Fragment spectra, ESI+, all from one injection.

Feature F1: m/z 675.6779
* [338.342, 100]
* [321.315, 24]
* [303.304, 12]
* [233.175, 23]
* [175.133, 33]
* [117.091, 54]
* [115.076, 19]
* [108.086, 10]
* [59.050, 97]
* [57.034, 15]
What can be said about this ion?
Ion formula C44H87N2O2+; adduct and structure open. Elutes at 245 s. CE 20.
Peaks:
  338.342 = C22H44NO+
  321.315 = C22H41O+
  303.304 = C22H39+
  117.091 = C6H13O2+
  115.076 = C6H11O2+
  59.050 = C3H7O+
  57.034 = C3H5O+

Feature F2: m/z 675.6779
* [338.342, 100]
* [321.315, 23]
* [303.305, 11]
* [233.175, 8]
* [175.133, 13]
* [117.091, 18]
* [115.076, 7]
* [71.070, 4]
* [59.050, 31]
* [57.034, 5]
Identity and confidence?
Ion formula C44H87N2O2+; adduct and structure open. Elutes at 246 s. CE 20.
Peaks:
  338.342 = C22H44NO+
  321.315 = C22H41O+
  303.305 = C22H39+
  117.091 = C6H13O2+
  115.076 = C6H11O2+
  59.050 = C3H7O+
  57.034 = C3H5O+

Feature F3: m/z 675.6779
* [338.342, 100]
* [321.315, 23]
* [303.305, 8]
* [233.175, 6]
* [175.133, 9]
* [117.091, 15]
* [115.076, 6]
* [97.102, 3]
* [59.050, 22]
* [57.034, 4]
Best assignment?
Ion formula C44H87N2O2+; adduct and structure open. Elutes at 248 s. CE 20.
Peaks:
  338.342 = C22H44NO+
  321.315 = C22H41O+
  303.305 = C22H39+
  117.091 = C6H13O2+
  115.076 = C6H11O2+
  59.050 = C3H7O+

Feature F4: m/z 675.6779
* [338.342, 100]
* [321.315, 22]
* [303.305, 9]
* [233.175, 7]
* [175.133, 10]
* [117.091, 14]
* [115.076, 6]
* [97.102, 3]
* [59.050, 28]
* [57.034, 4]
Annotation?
Ion formula C44H87N2O2+; adduct and structure open. Elutes at 250 s. CE 20.
Peaks:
  338.342 = C22H44NO+
  321.315 = C22H41O+
  303.305 = C22H39+
  117.091 = C6H13O2+
  115.076 = C6H11O2+
  59.050 = C3H7O+
  57.034 = C3H5O+

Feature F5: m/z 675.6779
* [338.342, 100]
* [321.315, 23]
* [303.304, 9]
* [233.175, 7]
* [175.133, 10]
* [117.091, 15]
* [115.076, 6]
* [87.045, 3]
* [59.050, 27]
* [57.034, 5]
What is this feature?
Ion formula C44H87N2O2+; adduct and structure open. Elutes at 252 s. CE 20.
Peaks:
  338.342 = C22H44NO+
  321.315 = C22H41O+
  303.304 = C22H39+
  117.091 = C6H13O2+
  115.076 = C6H11O2+
  59.050 = C3H7O+
  57.034 = C3H5O+

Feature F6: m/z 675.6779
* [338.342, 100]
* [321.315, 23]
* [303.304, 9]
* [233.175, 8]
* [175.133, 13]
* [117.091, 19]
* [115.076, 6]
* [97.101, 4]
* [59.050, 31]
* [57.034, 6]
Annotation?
Ion formula C44H87N2O2+; adduct and structure open. Elutes at 254 s. CE 20.
Peaks:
  338.342 = C22H44NO+
  321.315 = C22H41O+
  303.304 = C22H39+
  117.091 = C6H13O2+
  115.076 = C6H11O2+
  97.101 = C7H13+
  59.050 = C3H7O+
  57.034 = C3H5O+

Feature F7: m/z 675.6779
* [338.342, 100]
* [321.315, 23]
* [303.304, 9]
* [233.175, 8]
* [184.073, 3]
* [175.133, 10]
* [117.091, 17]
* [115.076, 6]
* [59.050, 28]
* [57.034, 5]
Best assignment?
Ion formula C44H87N2O2+; adduct and structure open. Elutes at 256 s. CE 20.
Peaks:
  338.342 = C22H44NO+
  321.315 = C22H41O+
  303.304 = C22H39+
  117.091 = C6H13O2+
  115.076 = C6H11O2+
  59.050 = C3H7O+
  57.034 = C3H5O+

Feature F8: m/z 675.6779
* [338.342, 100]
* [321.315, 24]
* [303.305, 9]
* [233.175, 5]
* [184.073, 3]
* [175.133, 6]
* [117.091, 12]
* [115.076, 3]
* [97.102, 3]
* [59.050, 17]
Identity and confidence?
Ion formula C44H87N2O2+; adduct and structure open. Elutes at 258 s. CE 20.
Peaks:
  338.342 = C22H44NO+
  321.315 = C22H41O+
  303.305 = C22H39+
  117.091 = C6H13O2+
  59.050 = C3H7O+

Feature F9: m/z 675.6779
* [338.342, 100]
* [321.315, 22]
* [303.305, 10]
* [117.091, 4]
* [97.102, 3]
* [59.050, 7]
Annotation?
Ion formula C44H87N2O2+; adduct and structure open. Elutes at 260 s. CE 20.
Peaks:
  338.342 = C22H44NO+
  321.315 = C22H41O+
  303.305 = C22H39+
  117.091 = C6H13O2+
  59.050 = C3H7O+

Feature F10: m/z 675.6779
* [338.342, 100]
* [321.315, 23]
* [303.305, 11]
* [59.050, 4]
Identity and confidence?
Ion formula C44H87N2O2+; adduct and structure open. Elutes at 262 s. CE 20.
Peaks:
  338.342 = C22H44NO+
  321.315 = C22H41O+
  303.305 = C22H39+
  59.050 = C3H7O+

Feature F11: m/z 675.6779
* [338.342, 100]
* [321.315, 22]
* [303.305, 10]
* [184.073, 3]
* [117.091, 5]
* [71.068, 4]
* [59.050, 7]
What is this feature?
Ion formula C44H87N2O2+; adduct and structure open. Elutes at 264 s. CE 20.
Peaks:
  338.342 = C22H44NO+
  321.315 = C22H41O+
  303.305 = C22H39+
  117.091 = C6H13O2+
  59.050 = C3H7O+

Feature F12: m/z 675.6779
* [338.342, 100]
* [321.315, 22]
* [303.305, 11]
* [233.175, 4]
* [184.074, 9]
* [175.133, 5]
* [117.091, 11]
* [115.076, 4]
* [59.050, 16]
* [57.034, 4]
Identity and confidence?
Ion formula C44H87N2O2+; adduct and structure open. Elutes at 265 s. CE 20.
Peaks:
  338.342 = C22H44NO+
  321.315 = C22H41O+
  303.305 = C22H39+
  117.091 = C6H13O2+
  59.050 = C3H7O+

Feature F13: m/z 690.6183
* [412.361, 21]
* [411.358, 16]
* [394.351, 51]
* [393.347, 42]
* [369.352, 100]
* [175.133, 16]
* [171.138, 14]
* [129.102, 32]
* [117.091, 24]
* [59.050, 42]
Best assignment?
Ion formula C47H80NO2+; adduct and structure open. Likely class: Steroids and steroid derivatives. Elutes at 1314 s. CE 20.
Peaks:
  412.361 = C28H46NO+
  369.352 = C27H45+
  171.138 = C10H19O2+
  117.091 = C6H13O2+
  59.050 = C3H7O+

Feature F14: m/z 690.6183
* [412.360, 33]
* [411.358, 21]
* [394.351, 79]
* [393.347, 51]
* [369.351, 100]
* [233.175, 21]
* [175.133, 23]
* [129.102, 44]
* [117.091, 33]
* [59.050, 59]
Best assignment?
Ion formula C47H80NO2+; adduct and structure open. Likely class: Steroids and steroid derivatives. Elutes at 1318 s. CE 20.
Peaks:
  412.360 = C28H46NO+
  411.358 = C29H47O+
  394.351 = C28H44N+
  369.351 = C27H45+
  117.091 = C6H13O2+
  59.050 = C3H7O+

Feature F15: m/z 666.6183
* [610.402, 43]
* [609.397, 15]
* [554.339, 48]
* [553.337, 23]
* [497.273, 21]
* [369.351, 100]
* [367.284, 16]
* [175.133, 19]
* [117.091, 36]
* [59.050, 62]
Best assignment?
Lipid CE 18:2 (C45H76O2, [M+NH4]+); chains and positions are not fixed. Elutes at 1373 s. CE 20.
Peaks:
  369.351 = C27H45+
  117.091 = C6H13O2+
  59.050 = C3H7O+

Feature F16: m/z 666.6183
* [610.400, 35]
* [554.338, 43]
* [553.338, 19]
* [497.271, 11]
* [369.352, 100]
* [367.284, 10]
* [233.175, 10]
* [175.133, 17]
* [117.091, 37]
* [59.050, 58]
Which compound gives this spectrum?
C45H80NO2+; most likely C45H76O2 as [M+NH4]+. No structure assigned. Likely class: Steroids and steroid derivatives. Elutes at 1375 s. CE 20.
Peaks:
  369.352 = C27H45+
  117.091 = C6H13O2+
  59.050 = C3H7O+

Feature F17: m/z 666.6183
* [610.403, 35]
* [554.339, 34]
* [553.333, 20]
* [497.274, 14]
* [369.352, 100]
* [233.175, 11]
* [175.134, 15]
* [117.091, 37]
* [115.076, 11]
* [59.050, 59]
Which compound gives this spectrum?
Lipid CE 18:2 (C45H76O2, [M+NH4]+); chains and positions are not fixed. Elutes at 1376 s. CE 20.
Peaks:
  369.352 = C27H45+
  117.091 = C6H13O2+
  115.076 = C6H11O2+
  59.050 = C3H7O+

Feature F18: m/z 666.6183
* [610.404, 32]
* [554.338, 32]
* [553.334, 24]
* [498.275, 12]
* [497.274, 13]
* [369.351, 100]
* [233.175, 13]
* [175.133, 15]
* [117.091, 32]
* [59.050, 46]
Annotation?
Lipid CE 18:2 (C45H76O2, [M+NH4]+); chains and positions are not fixed. Elutes at 1378 s. CE 20.
Peaks:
  369.351 = C27H45+
  117.091 = C6H13O2+
  59.050 = C3H7O+

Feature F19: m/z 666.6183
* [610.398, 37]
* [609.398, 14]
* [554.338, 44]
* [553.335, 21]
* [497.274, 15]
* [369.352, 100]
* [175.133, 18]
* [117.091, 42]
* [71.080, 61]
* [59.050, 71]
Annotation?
Lipid CE 18:2 (C45H76O2, [M+NH4]+); chains and positions are not fixed. Elutes at 1380 s. CE 20.
Peaks:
  369.352 = C27H45+
  117.091 = C6H13O2+
  59.050 = C3H7O+

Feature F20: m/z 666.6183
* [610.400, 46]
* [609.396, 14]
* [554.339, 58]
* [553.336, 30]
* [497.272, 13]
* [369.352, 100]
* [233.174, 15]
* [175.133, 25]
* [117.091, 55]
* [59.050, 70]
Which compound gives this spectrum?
C45H80NO2+; most likely C45H76O2 as [M+NH4]+. No structure assigned. Likely class: Steroids and steroid derivatives. Elutes at 1382 s. CE 20.
Peaks:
  369.352 = C27H45+
  117.091 = C6H13O2+
  59.050 = C3H7O+

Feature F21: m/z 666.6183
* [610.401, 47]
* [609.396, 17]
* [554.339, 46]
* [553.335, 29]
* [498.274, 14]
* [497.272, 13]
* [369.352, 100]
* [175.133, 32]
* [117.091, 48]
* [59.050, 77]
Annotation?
C45H80NO2+; most likely C45H76O2 as [M+NH4]+. No structure assigned. Likely class: Steroids and steroid derivatives. Elutes at 1384 s. CE 20.
Peaks:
  369.352 = C27H45+
  117.091 = C6H13O2+
  59.050 = C3H7O+

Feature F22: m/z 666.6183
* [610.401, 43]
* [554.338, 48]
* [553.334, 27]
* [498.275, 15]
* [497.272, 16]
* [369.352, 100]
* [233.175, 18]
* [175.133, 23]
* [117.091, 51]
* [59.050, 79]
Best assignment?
C45H80NO2+; most likely C45H76O2 as [M+NH4]+. No structure assigned. Likely class: Steroids and steroid derivatives. Elutes at 1386 s. CE 20.
Peaks:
  369.352 = C27H45+
  117.091 = C6H13O2+
  59.050 = C3H7O+

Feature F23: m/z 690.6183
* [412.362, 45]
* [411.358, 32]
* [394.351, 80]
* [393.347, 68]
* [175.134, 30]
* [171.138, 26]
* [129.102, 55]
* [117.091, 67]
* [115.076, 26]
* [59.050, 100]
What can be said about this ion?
Ion formula C45H81NNaO2+; adduct and structure open. This ion alone may not settle the call. Elutes at 1497 s. CE 20.
Peaks:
  171.138 = C10H19O2+
  117.091 = C6H13O2+
  115.076 = C6H11O2+
  59.050 = C3H7O+

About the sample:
Source: Homo sapiens
Instrument: Thermo Q Exactive Plus Orbitrap
This injection: material: adipose tissue; clinical group: lean; depot location: Visceral
Data set: AdipoAtlas: A Reference Lipidome for Human White Adipose Tissue
Repository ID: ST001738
